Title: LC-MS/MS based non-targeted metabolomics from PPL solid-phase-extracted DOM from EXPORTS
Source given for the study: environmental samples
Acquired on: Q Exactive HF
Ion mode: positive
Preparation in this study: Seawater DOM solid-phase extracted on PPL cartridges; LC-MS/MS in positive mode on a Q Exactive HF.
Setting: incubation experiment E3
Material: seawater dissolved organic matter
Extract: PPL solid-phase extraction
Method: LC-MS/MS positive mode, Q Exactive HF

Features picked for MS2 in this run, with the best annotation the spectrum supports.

Scan(title=1, pepmass=362.3268, z="1+", rtSeconds=463, ions=[(57.0706, 0.07, "C4H9+"), (58.0658, 0.06, "C3H8N+"), (66.9220, 0.02), (71.0858, 0.05, "C5H11+"), (74.0972, 0.16, "C4H12N+"), (75.0445, 0.05, "C3H7O2+"), (88.0762, 0.06, "C4H10NO+"), (102.0919, 0.17, "C5H12NO+"), (120.1024, 0.28, "C5H14NO2+"), (132.1024, 0.02, "C6H14NO2+"), (219.1744, 0.03), (222.7850, 0.03), (318.3006, 0.04, "C18H40NO3+ (loss of C2H4O)"), (362.3264, 1.00, "C20H44NO4+ (precursor)")])
Call: Ion formula C20H44NO4+; adduct and structure open. Class: Organonitrogen compounds.

Scan(title=2, pepmass=352.1544, z="1+", rtSeconds=477, ions=[(57.0704, 0.06, "C4H9+"), (74.0971, 0.34, "C4H12N+"), (97.0653, 0.05, "C6H9O+"), (130.0947, 0.05), (181.0647, 1.00, "C13H9O+ (loss of C8H13NO3)"), (275.2462, 0.05), (303.3297, 0.11)])
Call: Ion formula C21H22NO4+; adduct and structure open. Class: Benzopyrans.

Scan(title=3, pepmass=396.2748, z="1+", rtSeconds=482, ions=[(57.0706, 0.08, "C4H9+"), (74.0971, 1.00, "C4H12N+"), (83.0497, 0.05, "C5H7O+"), (85.0653, 0.07, "C5H9O+"), (109.1013, 0.10, "C8H13+"), (111.0811, 0.05, "C7H11O+"), (135.1172, 0.07, "C10H15+"), (139.0750, 0.21, "C8H11O2+"), (172.1340, 0.06, "C9H18NO2+"), (173.1169, 0.06, "C9H17O3+"), (183.1019, 0.14, "C10H15O3+"), (207.1396, 0.06, "C13H19O2+ (loss of C9H19NO3)"), (225.1490, 0.14, "C13H21O3+ (loss of C9H17NO2)"), (303.3340, 0.07)])
Call: Ion formula C22H38NO5+; adduct and structure open.

Scan(title=4, pepmass=364.2483, z="1+", rtSeconds=491, ions=[(57.0707, 0.08, "C4H9+"), (74.0971, 1.00, "C4H12N+"), (252.0455, 0.06), (303.3374, 0.07)])
Call: Ion formula C21H34NO4+; adduct and structure open.

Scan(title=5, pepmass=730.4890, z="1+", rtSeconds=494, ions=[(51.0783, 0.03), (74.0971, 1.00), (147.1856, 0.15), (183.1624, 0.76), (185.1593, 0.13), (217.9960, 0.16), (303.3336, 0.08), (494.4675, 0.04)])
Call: Unassigned.

Scan(title=6, pepmass=307.2480, z="1+", rtSeconds=496, ions=[(57.0342, 0.04), (57.0705, 0.17, "C4H9+"), (59.0499, 1.00, "C3H7O+"), (85.0649, 0.03), (95.0857, 0.03), (103.9666, 0.03), (115.1118, 0.05, "C7H15O+ (loss of C9H20O4)"), (119.0856, 0.05, "C9H11+ (loss of C7H24O5)"), (147.0802, 0.03), (159.1165, 0.06, "C12H15+ (loss of C4H20O5)"), (173.1337, 0.04), (211.1455, 0.04), (217.1243, 0.21), (303.3279, 0.06)])
Call: Likely formula C16H34O5 ([M+H]+, ion C16H35O5+).
Possible structures for C16H34O5 [M+H]+ (probability): 30% CCCCOCC(C)OCC(C)OCC(C)OCC(C)O; 24% 3-[3-[3-(3-butoxypropoxy)propoxy]propoxy]propan-1-ol, CCCCOCCCOCCCOCCCOCCCO; 5% 2-[2-[2-(2-butoxypropoxy)propoxy]propoxy]propan-1-ol, CCCCOC(C)COC(C)COC(C)COC(C)CO; 41% none of these

Scan(title=7, pepmass=277.2163, z="1+", rtSeconds=507, ions=[(83.0495, 0.06, "C5H7O+ (loss of C13H22O)"), (93.0706, 0.05, "C7H9+ (loss of C11H20O2)"), (107.0856, 0.06, "C8H11+ (loss of C10H18O2)"), (119.0859, 0.06, "C9H11+ (loss of C9H18O2)"), (161.0959, 0.10, "C11H13O+ (loss of C7H16O)"), (165.0910, 0.51, "C10H13O2+ (loss of C8H16)"), (171.1171, 0.06), (179.1431, 1.00, "C12H19O+ (loss of C6H10O)"), (189.1266, 0.06), (203.1431, 0.42, "C14H19O+ (loss of C4H10O)"), (217.1215, 0.07), (221.1531, 0.13), (235.1683, 0.06), (277.2161, 0.15, "C18H29O2+ (precursor)")])
Call: Ion formula C18H29O2+; adduct and structure open.

Scan(title=8, pepmass=331.2957, z="1+", rtSeconds=507, ions=[(57.0706, 0.10, "C4H9+"), (74.0971, 1.00, "C4H12N+"), (95.0857, 0.06, "C7H11+"), (105.0703, 0.06, "C8H9+"), (107.0861, 0.07, "C8H11+"), (133.1008, 0.06, "C10H13+ (loss of C8H26N2O3)"), (145.1012, 0.06, "C11H13+ (loss of C7H26N2O3)"), (151.0755, 0.05, "C9H11O2+ (loss of C9H28N2O)"), (157.1011, 0.08, "C12H13+ (loss of C6H26N2O3)"), (161.0954, 0.05), (225.1270, 0.06), (267.1746, 0.09), (285.1849, 0.11), (313.1809, 0.08)])
Call: Ion formula C18H39N2O3+; adduct and structure open. Another ion of the same compound would help confirm this.
